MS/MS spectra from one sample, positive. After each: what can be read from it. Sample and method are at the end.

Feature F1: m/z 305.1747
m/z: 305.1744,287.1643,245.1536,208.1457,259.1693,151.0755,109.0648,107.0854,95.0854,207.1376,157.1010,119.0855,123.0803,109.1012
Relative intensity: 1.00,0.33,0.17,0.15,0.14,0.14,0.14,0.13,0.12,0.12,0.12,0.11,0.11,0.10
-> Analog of parthenolide (C=C1C(=O)OC2C1CCC(C)=CCCC1(C)OC21); mass difference +56.0262, +C3H4O. Formula C18H24O4, [M+H]+. The scaffold is a hypothesis. Eluted at 8.2 min.
Peak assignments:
- 95.0854 = C7H11+
- 107.0854 = C8H11+ (C10H14O4 lost)
- 109.0648 = C7H9O+ (C11H16O3 lost)
- 109.1012 = C8H13+ (C10H12O4 lost)
- 119.0855 = C9H11+ (C9H14O4 lost)
- 123.0803 = C8H11O+ (C10H14O3 lost)
- 151.0755 = C9H11O2+ (C9H14O2 lost)
- 157.1010 = C12H13+ (C6H12O4 lost)
- 245.1536 = C16H21O2+ (C2H4O2 lost)
- 259.1693 = C17H23O2+ (CH2O2 lost)
- 287.1643 = C18H23O3+ (H2O lost)
- 305.1744 = C18H25O4+ precursor

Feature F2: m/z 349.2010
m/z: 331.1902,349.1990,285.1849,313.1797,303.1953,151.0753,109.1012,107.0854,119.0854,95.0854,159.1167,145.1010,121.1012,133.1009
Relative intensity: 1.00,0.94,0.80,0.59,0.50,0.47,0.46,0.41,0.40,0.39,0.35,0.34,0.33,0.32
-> Ion formula C20H29O5+; adduct and structure open. Eluted at 8.2 min.
Peak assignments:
- 95.0854 = C7H11+
- 107.0854 = C8H11+
- 109.1012 = C8H13+
- 119.0854 = C9H11+
- 133.1009 = C10H13+
- 145.1010 = C11H13+
- 151.0753 = C9H11O2+ (C11H18O3 lost)
- 159.1167 = C12H15+ (C8H14O5 lost)
- 285.1849 = C19H25O2+ (CH2O2 + H2O lost)
- 303.1953 = C19H27O3+ (CH2O2 lost)
- 313.1797 = C20H25O3+ (2 H2O lost)
- 331.1902 = C20H27O4+ (H2O lost)
- 349.1990 = C20H29O5+ precursor

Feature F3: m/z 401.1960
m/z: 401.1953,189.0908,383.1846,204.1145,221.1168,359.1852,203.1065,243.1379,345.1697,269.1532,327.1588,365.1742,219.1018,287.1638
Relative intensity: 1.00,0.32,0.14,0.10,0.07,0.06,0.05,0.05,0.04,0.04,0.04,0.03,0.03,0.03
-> Ion formula C23H29O6+; adduct and structure open. Eluted at 8.2 min.
Peak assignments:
- 189.0908 = C12H13O2+
- 203.1065 = C13H15O2+ (C10H14O4 lost)
- 204.1145 = C13H16O2+•
- 219.1018 = C13H15O3+ (C10H14O3 lost)
- 221.1168 = C13H17O3+ (C10H12O3 lost)
- 243.1379 = C16H19O2+ (C7H10O4 lost)
- 269.1532 = C18H21O2+ (C5H8O4 lost)
- 287.1638 = C18H23O3+ (C5H6O3 lost)
- 327.1588 = C20H23O4+ (C3H6O2 lost)
- 345.1697 = C20H25O5+ (C3H4O lost)
- 359.1852 = C21H27O5+ (C2H2O lost)
- 365.1742 = C23H25O4+ (2 H2O lost)
- 383.1846 = C23H27O5+ (H2O lost)
- 401.1953 = C23H29O6+ precursor

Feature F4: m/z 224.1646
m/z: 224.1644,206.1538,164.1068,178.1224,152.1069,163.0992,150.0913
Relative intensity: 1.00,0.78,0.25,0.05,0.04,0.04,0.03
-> C13H22NO2+; most likely C13H21NO2 as [M+H]+. No structure assigned. Eluted at 8.2 min.
Peak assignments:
- 150.0913 = C9H12NO+ (C4H10O lost)
- 152.1069 = C9H14NO+ (C4H8O lost)
- 164.1068 = C10H14NO+ (C3H8O lost)
- 178.1224 = C11H16NO+ (C2H6O lost)
- 206.1538 = C13H20NO+ (H2O lost)
- 224.1644 = C13H22NO2+ precursor

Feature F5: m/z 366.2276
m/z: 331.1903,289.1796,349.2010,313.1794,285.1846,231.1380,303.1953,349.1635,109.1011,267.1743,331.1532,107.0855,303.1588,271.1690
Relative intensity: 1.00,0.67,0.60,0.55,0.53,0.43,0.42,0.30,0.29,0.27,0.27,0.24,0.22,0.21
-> C20H32NO5+; most likely C20H28O5 as [M+NH4]+. No structure assigned. Eluted at 8.3 min.
Peak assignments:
- 107.0855 = C8H11+
- 109.1011 = C8H13+
- 231.1380 = C15H19O2+ (C5H13NO3 lost)
- 267.1743 = C19H23O+ (CH9NO4 lost)
- 271.1690 = C18H23O2+ (C2H9NO3 lost)
- 285.1846 = C19H25O2+ (CH7NO3 lost)
- 289.1796 = C18H25O3+ (C2H7NO2 lost)
- 303.1588 = C18H23O4+ (C2H9NO lost)
- 303.1953 = C19H27O3+ (CH5NO2 lost)
- 313.1794 = C20H25O3+ (2 H2O + NH3 lost)
- 331.1903 = C20H27O4+ (H2O + NH3 lost)
- 349.2010 = C20H29O5+ (NH3 lost)

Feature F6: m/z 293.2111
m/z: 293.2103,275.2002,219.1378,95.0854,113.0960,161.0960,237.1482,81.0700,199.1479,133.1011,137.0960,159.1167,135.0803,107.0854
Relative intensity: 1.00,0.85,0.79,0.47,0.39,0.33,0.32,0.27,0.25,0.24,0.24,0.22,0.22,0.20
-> Ion formula C18H29O3+; adduct and structure open. Eluted at 8.3 min.
Peak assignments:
- 81.0700 = C6H9+
- 95.0854 = C7H11+ (C11H18O3 lost)
- 107.0854 = C8H11+ (C10H18O3 lost)
- 113.0960 = C7H13O+ (C11H16O2 lost)
- 133.1011 = C10H13+ (C8H16O3 lost)
- 137.0960 = C9H13O+ (C9H16O2 lost)
- 159.1167 = C12H15+ (C6H14O3 lost)
- 161.0960 = C11H13O+ (C7H16O2 lost)
- 199.1479 = C15H19+ (C3H10O3 lost)
- 219.1378 = C14H19O2+ (C4H10O lost)
- 237.1482 = C14H21O3+ (C4H8 lost)
- 275.2002 = C18H27O2+ (H2O lost)
- 293.2103 = C18H29O3+ precursor

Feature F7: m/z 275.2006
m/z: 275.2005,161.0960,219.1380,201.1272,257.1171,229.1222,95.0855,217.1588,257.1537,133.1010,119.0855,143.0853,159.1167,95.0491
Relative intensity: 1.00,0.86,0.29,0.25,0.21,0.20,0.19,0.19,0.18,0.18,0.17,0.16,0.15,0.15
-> Ion formula C18H27O2+; adduct and structure open. Eluted at 8.3 min.
Peak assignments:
- 95.0491 = C6H7O+ (C12H20O lost)
- 95.0855 = C7H11+ (C11H16O2 lost)
- 119.0855 = C9H11+ (C9H16O2 lost)
- 133.1010 = C10H13+ (C8H14O2 lost)
- 143.0853 = C11H11+ (C7H16O2 lost)
- 159.1167 = C12H15+ (C6H12O2 lost)
- 161.0960 = C11H13O+ (C7H14O lost)
- 201.1272 = C14H17O+ (C4H10O lost)
- 217.1588 = C15H21O+ (C3H6O lost)
- 219.1380 = C14H19O2+ (C4H8 lost)
- 275.2005 = C18H27O2+ precursor

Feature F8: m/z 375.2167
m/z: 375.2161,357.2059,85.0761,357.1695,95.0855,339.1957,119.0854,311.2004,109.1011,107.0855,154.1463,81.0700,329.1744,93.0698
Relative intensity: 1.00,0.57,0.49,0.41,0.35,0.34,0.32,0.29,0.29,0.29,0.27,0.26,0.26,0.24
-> Ion formula C22H31O5+; adduct and structure open. Eluted at 8.3 min.
Peak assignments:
- 81.0700 = C6H9+
- 93.0698 = C7H9+
- 95.0855 = C7H11+
- 107.0855 = C8H11+
- 109.1011 = C8H13+
- 119.0854 = C9H11+
- 311.2004 = C21H27O2+ (CH2O2 + H2O lost)
- 329.1744 = C20H25O4+ (C2H6O lost)
- 339.1957 = C22H27O3+ (2 H2O lost)
- 357.2059 = C22H29O4+ (H2O lost)
- 375.2161 = C22H31O5+ precursor

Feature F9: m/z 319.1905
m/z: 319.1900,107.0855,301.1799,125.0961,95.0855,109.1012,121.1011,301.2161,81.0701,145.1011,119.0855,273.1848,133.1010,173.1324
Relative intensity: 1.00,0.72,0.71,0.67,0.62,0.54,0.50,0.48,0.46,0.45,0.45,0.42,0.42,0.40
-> Ion formula C19H27O4+; adduct and structure open. Eluted at 8.3 min.
Peak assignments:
- 81.0701 = C6H9+
- 95.0855 = C7H11+
- 107.0855 = C8H11+
- 109.1012 = C8H13+
- 119.0855 = C9H11+
- 125.0961 = C8H13O+ (C11H14O3 lost)
- 133.1010 = C10H13+ (C9H14O4 lost)
- 145.1011 = C11H13+ (C8H14O4 lost)
- 173.1324 = C13H17+ (C6H10O4 lost)
- 273.1848 = C18H25O2+ (CH2O2 lost)
- 301.1799 = C19H25O3+ (H2O lost)
- 319.1900 = C19H27O4+ precursor

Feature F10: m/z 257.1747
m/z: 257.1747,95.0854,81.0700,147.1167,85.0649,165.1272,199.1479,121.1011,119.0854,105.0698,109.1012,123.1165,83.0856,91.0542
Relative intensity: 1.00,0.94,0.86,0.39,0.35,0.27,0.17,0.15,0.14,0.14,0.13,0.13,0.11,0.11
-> Ion formula C14H25O4+; adduct and structure open. Eluted at 8.3 min.
Peak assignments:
- 81.0700 = C6H9+ (C8H16O4 lost)
- 83.0856 = C6H11+ (C8H14O4 lost)
- 85.0649 = C5H9O+ (C9H16O3 lost)
- 91.0542 = C7H7+ (C7H18O4 lost)
- 95.0854 = C7H11+ (C7H14O4 lost)
- 105.0698 = C8H9+ (C6H16O4 lost)
- 109.1012 = C8H13+ (C6H12O4 lost)
- 119.0854 = C9H11+ (C5H14O4 lost)
- 123.1165 = C9H15+ (C5H10O4 lost)
- 147.1167 = C11H15+ (C3H10O4 lost)
- 165.1272 = C11H17O+ (C3H8O3 lost)
- 257.1747 = C14H25O4+ precursor

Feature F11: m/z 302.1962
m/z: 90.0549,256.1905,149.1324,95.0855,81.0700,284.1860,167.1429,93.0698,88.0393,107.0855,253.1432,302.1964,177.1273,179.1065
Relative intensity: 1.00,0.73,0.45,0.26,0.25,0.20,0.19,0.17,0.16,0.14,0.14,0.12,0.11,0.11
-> C15H28NO5+; most likely C15H27NO5 as [M+H]+. No structure assigned. Eluted at 8.4 min.
Peak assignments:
- 81.0700 = C6H9+
- 88.0393 = C3H6NO2+
- 90.0549 = C3H8NO2+
- 93.0698 = C7H9+
- 95.0855 = C7H11+
- 107.0855 = C8H11+ (C7H17NO5 lost)
- 149.1324 = C11H17+ (C4H11NO5 lost)
- 167.1429 = C11H19O+ (C4H9NO4 lost)
- 177.1273 = C12H17O+ (C3H11NO4 lost)
- 253.1432 = C14H21O4+ (CH7NO lost)
- 256.1905 = C14H26NO3+ (CH2O2 lost)
- 284.1860 = C15H26NO4+ (H2O lost)
- 302.1964 = C15H28NO5+ precursor

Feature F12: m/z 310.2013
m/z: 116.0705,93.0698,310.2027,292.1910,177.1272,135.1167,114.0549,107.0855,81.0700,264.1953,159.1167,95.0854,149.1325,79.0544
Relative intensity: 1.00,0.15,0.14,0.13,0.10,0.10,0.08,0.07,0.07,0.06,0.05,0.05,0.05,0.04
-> Ion formula C17H28NO4+; adduct and structure open. Likely class: Carboxylic acids and derivatives. Eluted at 8.4 min.
Peak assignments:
- 79.0544 = C6H7+
- 81.0700 = C6H9+
- 93.0698 = C7H9+
- 95.0854 = C7H11+
- 107.0855 = C8H11+
- 114.0549 = C5H8NO2+ (C12H20O2 lost)
- 116.0705 = C5H10NO2+ (C12H18O2 lost)
- 135.1167 = C10H15+ (C7H13NO4 lost)
- 149.1325 = C11H17+ (C6H11NO4 lost)
- 159.1167 = C12H15+ (C5H13NO4 lost)
- 177.1272 = C12H17O+ (C5H11NO3 lost)
- 264.1953 = C16H26NO2+ (CH2O2 lost)
- 292.1910 = C17H26NO3+ (H2O lost)
- 310.2027 = C17H28NO4+ precursor

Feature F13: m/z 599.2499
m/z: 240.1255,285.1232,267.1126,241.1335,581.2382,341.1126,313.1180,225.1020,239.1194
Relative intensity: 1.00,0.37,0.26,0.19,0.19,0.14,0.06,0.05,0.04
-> C33H35N4O7+; most likely C33H34N4O7 as [M+H]+. No structure assigned. Likely class: Tetrapyrroles and derivatives. Eluted at 8.4 min.
Peak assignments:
- 225.1020 = C14H13N2O+
- 240.1255 = C15H16N2O+•
- 241.1335 = C15H17N2O+
- 267.1126 = C16H15N2O2+
- 285.1232 = C16H17N2O3+
- 313.1180 = C17H17N2O4+
- 341.1126 = C18H17N2O5+
- 581.2382 = C33H33N4O6+ (H2O lost)
Ranked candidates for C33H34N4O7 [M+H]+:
- C=CC1=C(C)C(=Cc2[nH]c(C(=O)c3[nH]c(C=C4NC(=O)C(C)=C4CCC(=O)O)c(CCC(=O)O)c3C)c(C)c2C=C)NC1=O 7%
- C=CC1=C(C)C(=O)NC1=Cc1[nH]c(C(=O)c2[nH]c(C=C3NC(=O)C(C)=C3CCC(=O)O)c(CCC(=O)O)c2C)c(C=C)c1C 7%
- C=CC1=C(C)C(=Cc2[nH]c(C(=O)c3[nH]c(C=C4NC(=O)C(C)=C4C=C)c(C)c3CCC(=O)O)c(CCC(=O)O)c2C)NC1=O 3%
- something else 83%

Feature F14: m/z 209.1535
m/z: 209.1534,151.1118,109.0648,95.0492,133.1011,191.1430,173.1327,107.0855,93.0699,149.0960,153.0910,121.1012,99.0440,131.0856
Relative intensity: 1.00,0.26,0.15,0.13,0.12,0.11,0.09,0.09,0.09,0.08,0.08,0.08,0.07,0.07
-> Ion formula C13H21O2+; adduct and structure open. Eluted at 8.4 min.
Peak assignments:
- 93.0699 = C7H9+ (C6H12O2 lost)
- 95.0492 = C6H7O+ (C7H14O lost)
- 99.0440 = C5H7O2+ (C8H14 lost)
- 107.0855 = C8H11+ (C5H10O2 lost)
- 109.0648 = C7H9O+ (C6H12O lost)
- 131.0856 = C10H11+ (C3H10O2 lost)
- 133.1011 = C10H13+ (C3H8O2 lost)
- 149.0960 = C10H13O+ (C3H8O lost)
- 151.1118 = C10H15O+ (C3H6O lost)
- 153.0910 = C9H13O2+ (C4H8 lost)
- 173.1327 = C13H17+ (2 H2O lost)
- 191.1430 = C13H19O+ (H2O lost)
- 209.1534 = C13H21O2+ precursor

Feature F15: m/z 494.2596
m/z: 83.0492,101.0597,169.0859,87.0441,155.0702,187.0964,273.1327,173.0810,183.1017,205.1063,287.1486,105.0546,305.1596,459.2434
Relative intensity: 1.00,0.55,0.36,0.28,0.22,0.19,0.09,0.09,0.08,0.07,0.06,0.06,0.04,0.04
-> C22H40NO11+; most likely C22H36O11 as [M+NH4]+. No structure assigned. Likely class: Carboxylic acids and derivatives. Eluted at 8.4 min.
Peak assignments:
- 83.0492 = C5H7O+
- 87.0441 = C4H7O2+
- 101.0597 = C5H9O2+
- 105.0546 = C4H9O3+
- 155.0702 = C8H11O3+
- 169.0859 = C9H13O3+
- 173.0810 = C8H13O4+
- 183.1017 = C10H15O3+
- 187.0964 = C9H15O4+
- 205.1063 = C9H17O5+
- 273.1327 = C13H21O6+
- 287.1486 = C14H23O6+
- 305.1596 = C14H25O7+ (C8H15NO4 lost)

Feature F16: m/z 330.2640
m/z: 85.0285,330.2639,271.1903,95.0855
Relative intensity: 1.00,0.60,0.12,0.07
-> [M+H]+ of CAR 11:0, C18H35NO4 (rule-based lipid annotation). Branching and the place of the chain on the backbone are not determined. Eluted at 8.5 min.
Peak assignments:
- 85.0285 = C4H5O2+
- 95.0855 = C7H11+
- 271.1903 = C15H27O4+ (C3H9N lost)
- 330.2639 = C18H36NO4+ precursor

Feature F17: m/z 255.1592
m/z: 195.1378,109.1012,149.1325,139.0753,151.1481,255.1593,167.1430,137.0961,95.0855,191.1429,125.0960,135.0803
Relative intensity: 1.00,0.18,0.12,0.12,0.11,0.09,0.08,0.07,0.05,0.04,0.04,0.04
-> Ion formula C14H23O4+; adduct and structure open. Eluted at 8.5 min.
Peak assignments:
- 95.0855 = C7H11+ (C7H12O4 lost)
- 109.1012 = C8H13+ (C6H10O4 lost)
- 125.0960 = C8H13O+ (C6H10O3 lost)
- 137.0961 = C9H13O+ (C5H10O3 lost)
- 139.0753 = C8H11O2+ (C6H12O2 lost)
- 149.1325 = C11H17+ (C3H6O4 lost)
- 151.1481 = C11H19+ (C3H4O4 lost)
- 167.1430 = C11H19O+ (C3H4O3 lost)
- 191.1429 = C13H19O+ (CH2O2 + H2O lost)
- 195.1378 = C12H19O2+ (C2H4O2 lost)
- 255.1593 = C14H23O4+ precursor

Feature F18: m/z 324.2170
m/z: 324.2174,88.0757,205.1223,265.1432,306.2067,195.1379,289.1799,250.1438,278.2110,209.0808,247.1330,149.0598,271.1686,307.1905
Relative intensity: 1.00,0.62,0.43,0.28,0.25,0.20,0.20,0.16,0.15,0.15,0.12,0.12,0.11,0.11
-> Ion formula C18H30NO4+; adduct and structure open. Eluted at 8.5 min.
Peak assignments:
- 88.0757 = C4H10NO+
- 149.0598 = C9H9O2+ (C9H21NO2 lost)
- 195.1379 = C12H19O2+ (C6H11NO2 lost)
- 205.1223 = C13H17O2+ (C5H13NO2 lost)
- 209.0808 = C11H13O4+ (C7H17N lost)
- 247.1330 = C15H19O3+ (C3H11NO lost)
- 250.1438 = C14H20NO3+ (C4H10O lost)
- 265.1432 = C15H21O4+ (C3H9N lost)
- 271.1686 = C18H23O2+ (2 H2O + NH3 lost)
- 278.2110 = C17H28NO2+ (CH2O2 lost)
- 289.1799 = C18H25O3+ (H2O + NH3 lost)
- 306.2067 = C18H28NO3+ (H2O lost)
- 307.1905 = C18H27O4+ (NH3 lost)
- 324.2174 = C18H30NO4+ precursor

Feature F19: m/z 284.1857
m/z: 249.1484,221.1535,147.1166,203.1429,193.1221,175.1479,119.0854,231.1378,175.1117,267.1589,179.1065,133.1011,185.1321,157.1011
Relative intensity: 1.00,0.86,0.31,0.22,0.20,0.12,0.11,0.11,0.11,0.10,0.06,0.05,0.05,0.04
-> Ion formula C15H26NO4+; adduct and structure open. Eluted at 8.5 min.
Peak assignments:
- 119.0854 = C9H11+ (C6H15NO4 lost)
- 133.1011 = C10H13+ (C5H13NO4 lost)
- 147.1166 = C11H15+ (C4H11NO4 lost)
- 157.1011 = C12H13+ (C3H13NO4 lost)
- 175.1117 = C12H15O+ (C3H11NO3 lost)
- 175.1479 = C13H19+ (C2H7NO4 lost)
- 179.1065 = C11H15O2+ (C4H11NO2 lost)
- 185.1321 = C14H17+ (CH9NO4 lost)
- 193.1221 = C12H17O2+ (C3H9NO2 lost)
- 203.1429 = C14H19O+ (CH7NO3 lost)
- 221.1535 = C14H21O2+ (CH5NO2 lost)
- 231.1378 = C15H19O2+ (2 H2O + NH3 lost)
- 249.1484 = C15H21O3+ (H2O + NH3 lost)
- 267.1589 = C15H23O4+ (NH3 lost)

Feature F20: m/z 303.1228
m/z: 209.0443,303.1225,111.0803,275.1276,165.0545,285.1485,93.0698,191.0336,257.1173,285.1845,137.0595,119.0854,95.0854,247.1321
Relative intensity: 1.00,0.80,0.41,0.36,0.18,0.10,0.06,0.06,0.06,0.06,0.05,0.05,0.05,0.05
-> Ion formula C17H19O5+; adduct and structure open. Eluted at 8.5 min.
Peak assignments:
- 93.0698 = C7H9+
- 95.0854 = C7H11+
- 111.0803 = C7H11O+ (C10H8O4 lost)
- 119.0854 = C9H11+ (C8H8O5 lost)
- 137.0595 = C8H9O2+ (C9H10O3 lost)
- 165.0545 = C9H9O3+ (C8H10O2 lost)
- 191.0336 = C10H7O4+ (C7H12O lost)
- 209.0443 = C10H9O5+ (C7H10 lost)
- 247.1321 = C15H19O3+ (C2O2 lost)
- 257.1173 = C16H17O3+ (CH2O2 lost)
- 275.1276 = C16H19O4+ (CO lost)
- 303.1225 = C17H19O5+ precursor

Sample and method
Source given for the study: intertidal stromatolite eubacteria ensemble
Acquired on: Q Exactive
Preparation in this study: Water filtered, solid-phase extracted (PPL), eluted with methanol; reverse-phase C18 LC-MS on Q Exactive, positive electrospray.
Run details: setting: stromatolite barrage pool; site: S5; material: pool water (dissolved organic matter); method: C18 reverse phase, positive ESI, Q Exactive
Study: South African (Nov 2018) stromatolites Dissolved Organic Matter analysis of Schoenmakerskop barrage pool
